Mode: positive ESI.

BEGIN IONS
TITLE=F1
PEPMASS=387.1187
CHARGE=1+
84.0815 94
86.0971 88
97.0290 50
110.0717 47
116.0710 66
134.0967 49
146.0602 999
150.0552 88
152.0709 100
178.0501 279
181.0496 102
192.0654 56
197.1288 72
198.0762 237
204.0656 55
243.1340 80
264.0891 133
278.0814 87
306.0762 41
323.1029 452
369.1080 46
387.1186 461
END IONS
Tentative composition C19H19N2O7+. Observed at 2.6 min.
Annotated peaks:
- m/z 84.0815 C5H10N+
- m/z 86.0971 C5H12N+
- m/z 97.0290 C5H5O2+
- m/z 116.0710 C5H10NO2+
- m/z 134.0967 C9H12N+
- m/z 146.0602 C9H8NO+
- m/z 150.0552 C8H8NO2+
- m/z 152.0709 C8H10NO2+
- m/z 178.0501 C9H8NO3+
- m/z 181.0496 C9H9O4+
- m/z 192.0654 C10H10NO3+
- m/z 198.0762 C9H12NO4+
- m/z 204.0656 C11H10NO3+
- m/z 264.0891 C16H12N2O2+•
- m/z 278.0814 C17H12NO3+
- m/z 306.0762 C18H12NO4+ (CH7NO3 lost)
- m/z 323.1029 C18H15N2O4+ (CH2O2 + H2O lost)
- m/z 369.1080 C19H17N2O6+ (H2O lost)
- m/z 387.1186 precursor

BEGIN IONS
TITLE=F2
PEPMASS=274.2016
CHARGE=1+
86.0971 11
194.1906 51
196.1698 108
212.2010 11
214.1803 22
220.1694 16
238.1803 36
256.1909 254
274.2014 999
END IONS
C14H28NO4+; most likely C14H27NO4 as [M+H]+. No structure assigned. Observed at 2.6 min.
Annotated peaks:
- m/z 86.0971 C5H12N+
- m/z 194.1906 C13H24N+ (CH4O4 lost)
- m/z 196.1698 C12H22NO+ (C2H6O3 lost)
- m/z 212.2010 C13H26NO+ (CH2O3 lost)
- m/z 214.1803 C12H24NO2+ (C2H4O2 lost)
- m/z 220.1694 C14H22NO+ (3 H2O lost)
- m/z 238.1803 C14H24NO2+ (2 H2O lost)
- m/z 256.1909 C14H26NO3+ (H2O lost)
- m/z 274.2014 precursor

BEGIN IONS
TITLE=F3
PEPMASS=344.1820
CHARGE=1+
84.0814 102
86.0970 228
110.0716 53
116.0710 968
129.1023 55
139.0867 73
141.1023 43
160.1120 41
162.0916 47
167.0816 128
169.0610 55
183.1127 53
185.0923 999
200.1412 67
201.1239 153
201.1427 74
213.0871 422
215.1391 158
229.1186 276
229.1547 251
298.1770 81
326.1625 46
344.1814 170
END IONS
C15H26N3O6+; most likely C15H25N3O6 as [M+H]+. No structure assigned. Observed at 2.6 min.
Annotated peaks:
- m/z 84.0814 C5H10N+
- m/z 86.0970 C5H12N+
- m/z 110.0716 C5H8N3+
- m/z 116.0710 C5H10NO2+
- m/z 129.1023 C6H13N2O+
- m/z 139.0867 C7H11N2O+
- m/z 141.1023 C7H13N2O+
- m/z 160.1120 C11H14N+
- m/z 162.0916 C10H12NO+
- m/z 167.0816 C8H11N2O2+
- m/z 169.0610 C7H9N2O3+
- m/z 183.1127 C9H15N2O2+
- m/z 185.0923 C8H13N2O3+
- m/z 201.1239 C9H17N2O3+
- m/z 213.0871 C9H13N2O4+
- m/z 215.1391 C10H19N2O3+
- m/z 229.1186 C10H17N2O4+
- m/z 229.1547 C11H21N2O3+
- m/z 298.1770 C14H24N3O4+ (CH2O2 lost)
- m/z 344.1814 precursor

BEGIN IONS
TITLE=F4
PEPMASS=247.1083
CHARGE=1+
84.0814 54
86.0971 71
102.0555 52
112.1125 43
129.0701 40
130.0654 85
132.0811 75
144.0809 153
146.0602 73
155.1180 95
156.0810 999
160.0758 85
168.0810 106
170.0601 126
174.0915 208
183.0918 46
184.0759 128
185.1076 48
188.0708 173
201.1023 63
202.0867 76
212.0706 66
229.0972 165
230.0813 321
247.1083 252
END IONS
C13H15N2O3+; most likely C13H14N2O3 as [M+H]+. No structure assigned. Observed at 2.6 min.
Chance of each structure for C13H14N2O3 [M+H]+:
- 0.43 O=C(O)C1Cc2c([nH]c3ccccc23)C(CO)N1
- 0.04 2-amino-5-(1H-indol-3-yl)-4-oxopentanoic acid, NC(CC(=O)Cc1c[nH]c2ccccc12)C(=O)O
- 0.53 not listed
Annotated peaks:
- m/z 84.0814 C5H10N+
- m/z 102.0555 C4H8NO2+
- m/z 129.0701 C10H9+
- m/z 130.0654 C9H8N+
- m/z 132.0811 C9H10N+
- m/z 144.0809 C10H10N+
- m/z 146.0602 C9H8NO+
- m/z 156.0810 C11H10N+ (C2H5NO3 lost)
- m/z 160.0758 C10H10NO+ (C3H5NO2 lost)
- m/z 168.0810 C12H10N+ (CH5NO3 lost)
- m/z 170.0601 C11H8NO+ (C2H7NO2 lost)
- m/z 174.0915 C11H12NO+ (C2H3NO2 lost)
- m/z 183.0918 C12H11N2+ (CH2O2 + H2O lost)
- m/z 184.0759 C12H10NO+ (CH5NO2 lost)
- m/z 185.1076 C12H13N2+ (CH2O3 lost)
- m/z 188.0708 C11H10NO2+ (C2H5NO lost)
- m/z 201.1023 C12H13N2O+ (CH2O2 lost)
- m/z 202.0867 C12H12NO2+ (CH3NO lost)
- m/z 212.0706 C13H10NO2+ (H2O + NH3 lost)
- m/z 229.0972 C13H13N2O2+ (H2O lost)
- m/z 230.0813 C13H12NO3+ (NH3 lost)
- m/z 247.1083 precursor

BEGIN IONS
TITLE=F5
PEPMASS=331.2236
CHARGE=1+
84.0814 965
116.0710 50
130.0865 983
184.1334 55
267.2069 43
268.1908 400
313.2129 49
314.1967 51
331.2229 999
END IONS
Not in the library, but it fragments like Lys-C8:0 (CCCCCCCC(=O)NC(CCCCN)C(=O)O) offset by +58.0055 = +C2H2O2. (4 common, 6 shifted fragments) Formula C16H30N2O5, [M+H]+. The link is tentative. Observed at 2.7 min.
Annotated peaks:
- m/z 84.0814 C5H10N+
- m/z 116.0710 C5H10NO2+
- m/z 130.0865 C6H12NO2+
- m/z 184.1334 C10H18NO2+
- m/z 268.1908 C15H26NO3+ (CH5NO2 lost)
- m/z 313.2129 C16H29N2O4+ (H2O lost)
- m/z 314.1967 C16H28NO5+ (NH3 lost)
- m/z 331.2229 precursor

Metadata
Organism: Mus musculus
MS platform: Q Exactive
Study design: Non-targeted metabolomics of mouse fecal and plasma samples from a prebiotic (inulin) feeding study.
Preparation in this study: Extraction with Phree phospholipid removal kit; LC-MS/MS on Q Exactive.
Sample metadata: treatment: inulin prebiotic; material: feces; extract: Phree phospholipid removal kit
Study: Plasma and Fecal Samples
MassIVE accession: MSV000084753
